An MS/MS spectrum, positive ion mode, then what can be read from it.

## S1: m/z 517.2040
	<69.0704, 3>
	<70.9015, 2>
	<76.9774, 2>
	<81.0702, 3>
	<88.8994, 2>
	<101.0600, 2>
	<110.0954, 2>
	<135.8858, 2>
	<140.1736, 2>
	<171.1922, 2>
	<218.0380, 2>
	<219.1346, 2>
	<249.1273, 2>
	<277.8534, 2>
	<299.0528, 39> = C14H12NaO6+
	<301.7532, 2>
	<306.8646, 2>
	<317.0637, 50> = C14H14NaO7+
	<333.8572, 2>
	<349.0904, 100>
	<364.0267, 3>
	<385.2090, 3>
	<408.4130, 2>
	<460.9225, 2>
	<485.1796, 5> = C24H30NaO9+ (loss of CH4O)
	<517.2055, 62> = C25H34NaO10+ precursor
ID: The ion is C25H34NaO10+. (p = 0.93). RT = 5.9 min

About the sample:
Source: Methylobacter tundripaludum
Acquired on: Q-Exactive
Preparation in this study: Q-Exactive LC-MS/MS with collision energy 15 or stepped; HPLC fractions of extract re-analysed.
Sample: genotype: wild type
Project: Methylobacter Natural Product Discovery
MassIVE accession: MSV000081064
